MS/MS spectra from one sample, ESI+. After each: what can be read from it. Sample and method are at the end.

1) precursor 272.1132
111.0442: 2%
118.0863: 16% [C5H12NO2+]
126.0551: 2%
127.0391: 20% [C6H7O3+]
136.1122: 3%
138.0551: 2%
162.0916: 5% [C10H12NO+]
164.1072: 4%
180.1021: 35% [C10H14NO2+ (loss of C2H4O4)]
182.1178: 5% [C10H16NO2+ (loss of C2H2O4)]
208.0971: 50% [C11H14NO3+ (loss of CH2O2 + H2O)]
209.1005: 3%
226.1077: 100% [C11H16NO4+ (loss of CH2O2)]
227.1111: 6%
272.1134: 5% [C12H18NO6+ precursor]
Call: C12H18NO6+; most likely C12H17NO6 as [M+H]+. No structure assigned. Likely class: Carboxylic acids and derivatives. (p = 0.97). It comes off at 4.0 min.

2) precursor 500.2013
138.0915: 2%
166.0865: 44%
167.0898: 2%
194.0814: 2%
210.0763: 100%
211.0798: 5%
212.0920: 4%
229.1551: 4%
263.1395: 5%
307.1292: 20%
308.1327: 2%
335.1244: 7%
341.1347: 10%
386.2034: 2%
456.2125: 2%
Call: Not annotated. It comes off at 4.0 min.

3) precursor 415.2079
116.0707: 3%
210.1127: 3%
223.1444: 2%
238.1076: 91% [C12H16NO4+]
239.1111: 7%
252.1232: 3%
256.1184: 3%
269.1500: 9% [C13H21N2O4+]
284.1132: 100% [C13H18NO6+]
285.1165: 10%
298.1289: 3%
323.1969: 33% [C17H27N2O4+ (loss of C2H4O4)]
324.2004: 4%
351.1917: 9% [C18H27N2O5+ (loss of CH2O2 + H2O)]
369.2025: 76% [C18H29N2O6+ (loss of CH2O2)]
370.2058: 10%
Call: C19H31N2O8+; most likely C19H30N2O8 as [M+H]+. No structure assigned. (p = 0.86). It comes off at 4.0 min.

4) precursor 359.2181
114.0551: 21% [C5H8NO2+]
132.1021: 2%
182.1178: 79% [C10H16NO2+]
183.1211: 5%
200.1283: 12% [C10H18NO3+]
228.1234: 100% [C11H18NO4+]
229.1268: 7%
Call: C17H31N2O6+; most likely C17H30N2O6 as [M+H]+. No structure assigned. Likely class: Carboxylic acids and derivatives. (p = 0.98). It comes off at 4.1 min.

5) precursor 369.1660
110.0602: 3%
116.0707: 100% [C5H10NO2+]
117.0740: 3%
158.0450: 6% [C6H8NO4+]
164.1072: 11% [C10H14NO+]
166.1229: 15% [C10H16NO+]
180.1021: 7% [C10H14NO2+]
182.1178: 15% [C10H16NO2+]
208.0971: 6% [C11H14NO3+]
226.1077: 69% [C11H16NO4+]
227.1111: 5%
238.1076: 3%
323.1605: 5% [C16H23N2O5+ (loss of CH2O2)]
325.1761: 6% [C16H25N2O5+ (loss of CO2)]
369.1664: 5% [C17H25N2O7+ precursor]
Call: C17H25N2O7+; most likely C17H24N2O7 as [M+H]+. No structure assigned. Likely class: Carboxylic acids and derivatives. (p = 0.98). It comes off at 4.0 min.

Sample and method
Sample origin: Bradyrhizobium sp. CF659
Mass spectrometer: Q Exactive
Preparation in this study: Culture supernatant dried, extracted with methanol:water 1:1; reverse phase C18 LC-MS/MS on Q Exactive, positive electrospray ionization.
Run details: strain: Bradyrhizobium sp. CF659; extract: methanol-water (1:1); material: culture supernatant; method: C18 reverse phase, positive mode, Q Exactive; medium: R2A
Study: Populus trees 153 microbial isolates
Tags: Populus tree, Plant-microbiome
